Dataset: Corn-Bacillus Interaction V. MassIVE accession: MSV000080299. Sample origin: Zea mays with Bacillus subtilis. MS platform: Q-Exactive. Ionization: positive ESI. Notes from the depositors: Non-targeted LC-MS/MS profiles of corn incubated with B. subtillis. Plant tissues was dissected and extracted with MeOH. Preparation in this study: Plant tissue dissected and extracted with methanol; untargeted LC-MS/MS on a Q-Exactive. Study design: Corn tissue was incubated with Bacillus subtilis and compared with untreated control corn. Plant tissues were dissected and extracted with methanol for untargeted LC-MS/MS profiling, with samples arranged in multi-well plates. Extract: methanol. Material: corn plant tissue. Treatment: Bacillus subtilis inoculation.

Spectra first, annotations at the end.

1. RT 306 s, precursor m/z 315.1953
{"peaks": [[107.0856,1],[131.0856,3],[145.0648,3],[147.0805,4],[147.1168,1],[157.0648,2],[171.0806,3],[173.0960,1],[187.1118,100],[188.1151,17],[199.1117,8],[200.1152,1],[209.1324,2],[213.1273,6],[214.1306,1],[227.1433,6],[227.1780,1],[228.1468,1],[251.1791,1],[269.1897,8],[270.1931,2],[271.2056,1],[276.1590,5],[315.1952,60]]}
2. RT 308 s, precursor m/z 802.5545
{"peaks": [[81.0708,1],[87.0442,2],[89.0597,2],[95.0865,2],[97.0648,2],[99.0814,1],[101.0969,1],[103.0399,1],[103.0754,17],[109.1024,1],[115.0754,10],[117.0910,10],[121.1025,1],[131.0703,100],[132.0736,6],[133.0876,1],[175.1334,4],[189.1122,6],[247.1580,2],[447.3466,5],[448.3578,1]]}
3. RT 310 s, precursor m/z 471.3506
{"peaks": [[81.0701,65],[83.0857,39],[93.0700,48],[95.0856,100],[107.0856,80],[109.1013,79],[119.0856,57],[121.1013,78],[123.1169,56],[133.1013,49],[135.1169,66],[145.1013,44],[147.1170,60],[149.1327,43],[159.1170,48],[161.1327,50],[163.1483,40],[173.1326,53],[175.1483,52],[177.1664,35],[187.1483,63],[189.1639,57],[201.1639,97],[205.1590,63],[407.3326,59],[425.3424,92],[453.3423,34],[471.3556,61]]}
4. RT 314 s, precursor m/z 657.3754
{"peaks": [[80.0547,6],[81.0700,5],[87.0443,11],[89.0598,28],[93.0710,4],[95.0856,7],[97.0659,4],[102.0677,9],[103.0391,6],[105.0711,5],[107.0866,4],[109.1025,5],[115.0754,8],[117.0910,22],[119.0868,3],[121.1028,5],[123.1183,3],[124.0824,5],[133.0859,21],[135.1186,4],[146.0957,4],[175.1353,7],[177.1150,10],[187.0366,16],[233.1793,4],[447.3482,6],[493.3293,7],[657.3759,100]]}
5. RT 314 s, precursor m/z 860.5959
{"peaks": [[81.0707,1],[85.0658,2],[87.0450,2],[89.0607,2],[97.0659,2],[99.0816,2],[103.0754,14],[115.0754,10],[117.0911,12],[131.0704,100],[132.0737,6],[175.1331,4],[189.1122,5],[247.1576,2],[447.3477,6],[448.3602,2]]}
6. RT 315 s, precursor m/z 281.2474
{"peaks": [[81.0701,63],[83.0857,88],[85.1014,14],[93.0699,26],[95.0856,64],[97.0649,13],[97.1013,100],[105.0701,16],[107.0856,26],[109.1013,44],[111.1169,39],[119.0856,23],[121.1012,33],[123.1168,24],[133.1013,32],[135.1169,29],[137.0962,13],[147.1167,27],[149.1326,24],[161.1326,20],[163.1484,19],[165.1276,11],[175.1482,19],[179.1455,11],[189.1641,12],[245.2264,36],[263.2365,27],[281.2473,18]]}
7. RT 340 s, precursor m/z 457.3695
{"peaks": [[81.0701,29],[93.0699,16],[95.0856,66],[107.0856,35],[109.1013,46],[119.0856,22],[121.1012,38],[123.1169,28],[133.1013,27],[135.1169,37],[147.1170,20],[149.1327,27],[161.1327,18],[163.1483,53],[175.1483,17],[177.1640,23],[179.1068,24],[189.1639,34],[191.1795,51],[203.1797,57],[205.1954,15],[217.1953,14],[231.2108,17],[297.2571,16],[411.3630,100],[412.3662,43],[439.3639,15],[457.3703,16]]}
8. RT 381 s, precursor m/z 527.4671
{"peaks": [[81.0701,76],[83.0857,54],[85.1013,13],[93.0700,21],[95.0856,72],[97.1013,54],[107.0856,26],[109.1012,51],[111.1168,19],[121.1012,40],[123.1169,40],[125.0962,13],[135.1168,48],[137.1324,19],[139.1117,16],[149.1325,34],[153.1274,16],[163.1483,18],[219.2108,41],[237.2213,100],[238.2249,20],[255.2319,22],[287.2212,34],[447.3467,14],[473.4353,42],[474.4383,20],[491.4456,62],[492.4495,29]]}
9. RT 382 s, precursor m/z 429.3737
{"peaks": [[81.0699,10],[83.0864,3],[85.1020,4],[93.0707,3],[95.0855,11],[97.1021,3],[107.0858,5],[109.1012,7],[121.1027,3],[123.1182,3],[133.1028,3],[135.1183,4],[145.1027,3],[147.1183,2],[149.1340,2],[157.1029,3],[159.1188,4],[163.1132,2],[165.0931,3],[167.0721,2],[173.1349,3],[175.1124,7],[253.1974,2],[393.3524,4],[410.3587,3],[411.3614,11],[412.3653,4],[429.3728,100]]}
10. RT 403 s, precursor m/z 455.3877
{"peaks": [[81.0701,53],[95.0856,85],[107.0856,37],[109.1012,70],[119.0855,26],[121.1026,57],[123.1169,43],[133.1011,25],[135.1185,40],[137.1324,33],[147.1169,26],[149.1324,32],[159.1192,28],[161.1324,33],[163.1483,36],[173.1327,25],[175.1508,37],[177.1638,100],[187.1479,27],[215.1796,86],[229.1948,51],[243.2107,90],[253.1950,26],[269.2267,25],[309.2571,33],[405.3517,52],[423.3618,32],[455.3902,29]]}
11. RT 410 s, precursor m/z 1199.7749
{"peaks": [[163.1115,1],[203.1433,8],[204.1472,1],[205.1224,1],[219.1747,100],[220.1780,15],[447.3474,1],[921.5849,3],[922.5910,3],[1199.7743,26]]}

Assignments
1 (315.1953): 1,4a-dimethyl-9-oxo-7-propan-2-yl-3,4,10,10a-tetrahydro-2H-phenanthrene-1-carboxylic acid, C20H26O3, [M+H]+, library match (level 2). SMILES CC(C)c1ccc2c(c1)C(=O)CC1C(C)(C(=O)O)CCCC21C. Compound class: Lipids and lipid-like molecules / Prenol lipids.
Annotated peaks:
315.1952 = precursor
271.2056 = C19H27O+ loss of CO2
269.1897 = C19H25O+ loss of CH2O2
251.1791 = C19H23+ loss of CH2O2 + H2O
227.1780 = C17H23+ loss of C3H4O3
227.1433 = C16H19O+ loss of C4H8O2
213.1273 = C15H17O+
209.1324 = C16H17+
199.1117 = C14H15O+
187.1118 = C13H15O+
173.0960 = C12H13O+
171.0806 = C12H11O+
157.0648 = C11H9O+
147.1168 = C11H15+
147.0805 = C10H11O+
145.0648 = C10H9O+
131.0856 = C10H11+
107.0856 = C8H11+
2 (802.5545): Unassigned.
3 (471.3506): Unassigned.
4 (657.3754): C39H54NaO7+; most likely C39H54O7 as [M+Na]+. No structure assigned.
Annotated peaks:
657.3759 = precursor
187.0366 = C9H8NaO3+
119.0868 = C9H11+
117.0910 = C6H13O2+
115.0754 = C6H11O2+
109.1025 = C8H13+
107.0866 = C8H11+
105.0711 = C8H9+
103.0391 = C4H7O3+
97.0659 = C6H9O+
95.0856 = C7H11+
93.0710 = C7H9+
87.0443 = C4H7O2+
81.0700 = C6H9+
5 (860.5959): No confident match or formula.
6 (281.2474): Ion formula C18H33O2+; adduct and structure open. Class: Fatty Acyls.
Annotated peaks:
281.2473 = precursor
263.2365 = C18H31O+ loss of H2O
245.2264 = C18H29+ loss of 2 H2O
165.1276 = C11H17O+
163.1484 = C12H19+
149.1326 = C11H17+
147.1167 = C11H15+
137.0962 = C9H13O+
135.1169 = C10H15+
133.1013 = C10H13+
123.1168 = C9H15+
121.1012 = C9H13+
119.0856 = C9H11+
111.1169 = C8H15+
109.1013 = C8H13+
107.0856 = C8H11+
105.0701 = C8H9+
97.1013 = C7H13+
97.0649 = C6H9O+
95.0856 = C7H11+
93.0699 = C7H9+
85.1014 = C6H13+
83.0857 = C6H11+
81.0701 = C6H9+
7 (457.3695): C30H49O3+; most likely C30H48O3 as [M+H]+. No structure assigned. Class: Prenol lipids.
Structure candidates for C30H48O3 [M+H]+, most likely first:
0.30 Oleanolic acid, CC1(C)CCC2(C(=O)O)CCC3(C)C(=CCC4C5(C)CCC(O)C(C)(C)C5CCC43C)C2C1
0.15 Ursolic acid, CC1CCC2(C(=O)O)CCC3(C)C(=CCC4C5(C)CCC(O)C(C)(C)C5CCC43C)C2C1C
0.08 CC(C)=C1CCC2(C(=O)O)CCC3(C)C(CCC4C5(C)CCC(O)C(C)(C)C5CCC43C)C12
0.04 28-oxoallobetulin, CC1(C)CCC23CCC4(C)C(CCC5C6(C)CCC(O)C(C)(C)C6CCC54C)C2C1OC3=O
0.03 Maprounic acid, CC1(C)CCC2(C(=O)O)CC=C3C(C)(CCC4C3(C)CCC3C(C)(C)C(O)CCC43C)C2C1
0.40 other
Annotated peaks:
457.3703 = precursor
411.3630 = C29H47O+ loss of CH2O2
297.2571 = C22H33+
231.2108 = C17H27+
217.1953 = C16H25+
205.1954 = C15H25+
203.1797 = C15H23+
191.1795 = C14H23+
189.1639 = C14H21+
179.1068 = C11H15O2+
177.1640 = C13H21+
175.1483 = C13H19+
163.1483 = C12H19+
161.1327 = C12H17+
149.1327 = C11H17+
147.1170 = C11H15+
135.1169 = C10H15+
133.1013 = C10H13+
123.1169 = C9H15+
121.1012 = C9H13+
119.0856 = C9H11+
109.1013 = C8H13+
107.0856 = C8H11+
95.0856 = C7H11+
93.0699 = C7H9+
81.0701 = C6H9+
8 (527.4671): C32H63O5+; most likely C32H62O5 as [M+H]+. No structure assigned.
Structure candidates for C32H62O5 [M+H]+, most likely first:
0.31 16-(16-hydroxyhexadecanoyloxy)hexadecanoic acid, O=C(O)CCCCCCCCCCCCCCCOC(=O)CCCCCCCCCCCCCCCO
0.05 16-hydroxyhexadecanoyl 16-hydroxyhexadecanoate, O=C(CCCCCCCCCCCCCCCO)OC(=O)CCCCCCCCCCCCCCCO
0.64 other
Annotated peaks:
491.4456 = C32H59O3+ loss of 2 H2O
473.4353 = C32H57O2+ loss of 3 H2O
287.2212 = C16H31O4+
255.2319 = C16H31O2+
237.2213 = C16H29O+
219.2108 = C16H27+
163.1483 = C12H19+
153.1274 = C10H17O+
149.1325 = C11H17+
139.1117 = C9H15O+
137.1324 = C10H17+
135.1168 = C10H15+
125.0962 = C8H13O+
123.1169 = C9H15+
121.1012 = C9H13+
111.1168 = C8H15+
109.1012 = C8H13+
107.0856 = C8H11+
97.1013 = C7H13+
95.0856 = C7H11+
93.0700 = C7H9+
85.1013 = C6H13+
83.0857 = C6H11+
81.0701 = C6H9+
9 (429.3737): C29H49O2+; most likely C29H48O2 as [M+H]+. No structure assigned. Class: Steroids and steroid derivatives.
Structure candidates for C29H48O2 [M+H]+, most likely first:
0.46 CCC(CCC(C)C1CCC2C3C(=O)C=C4CC(O)CCC4(C)C3CCC12C)C(C)C
0.08 Stigmastane-3,6-dione, CCC(CCC(C)C1CCC2C3CC(=O)C4CC(=O)CCC4(C)C3CCC12C)C(C)C
0.04 CCC(CCC(C)C1CCC2C3C(C=O)=C4CC(O)CCC4(C)C3CCC12C)C(C)C
0.03 CCC(CCC(C)C1CCC2C3C(=O)C(=O)C4CCCCC4(C)C3CCC12C)C(C)C
0.39 other
Annotated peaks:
429.3728 = precursor
411.3614 = C29H47O+ loss of H2O
393.3524 = C29H45+ loss of 2 H2O
175.1124 = C12H15O+
123.1182 = C9H15+
109.1012 = C8H13+
107.0858 = C8H11+
97.1021 = C7H13+
95.0855 = C7H11+
93.0707 = C7H9+
85.1020 = C6H13+
83.0864 = C6H11+
81.0699 = C6H9+
10 (455.3877): Ion formula C31H51O2+; adduct and structure open. Class: Prenol lipids.
Annotated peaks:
455.3902 = precursor
423.3618 = C30H47O+ loss of CH4O
405.3517 = C30H45+ loss of CH6O2
309.2571 = C23H33+
269.2267 = C20H29+
253.1950 = C19H25+
243.2107 = C18H27+
229.1948 = C17H25+
215.1796 = C16H23+
187.1479 = C14H19+
177.1638 = C13H21+
173.1327 = C13H17+
163.1483 = C12H19+
161.1324 = C12H17+
149.1324 = C11H17+
147.1169 = C11H15+
137.1324 = C10H17+
133.1011 = C10H13+
123.1169 = C9H15+
119.0855 = C9H11+
109.1012 = C8H13+
107.0856 = C8H11+
95.0856 = C7H11+
81.0701 = C6H9+
11 (1199.7749): [M+Na]+ of C73H108O12: Antioxidant 1010, CC(C)(C)c1cc(CCC(=O)OCC(COC(=O)CCc2cc(C(C)(C)C)c(O)c(C(C)(C)C)c2)(COC(=O)CCc2cc(C(C)(C)C)c(O)c(C(C)(C)C)c2)COC(=O)CCc2cc(C(C)(C)C)c(O)c(C(C)(C)C)c2)cc(C(C)(C)C)c1O.
Structure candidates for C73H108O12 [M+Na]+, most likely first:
0.96 Antioxidant 1010, CC(C)(C)c1cc(CCC(=O)OCC(COC(=O)CCc2cc(C(C)(C)C)c(O)c(C(C)(C)C)c2)(COC(=O)CCc2cc(C(C)(C)C)c(O)c(C(C)(C)C)c2)COC(=O)CCc2cc(C(C)(C)C)c(O)c(C(C)(C)C)c2)cc(C(C)(C)C)c1O
0.04 other
Annotated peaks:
1199.7743 = precursor
219.1747 = C15H23O+
203.1433 = C14H19O+
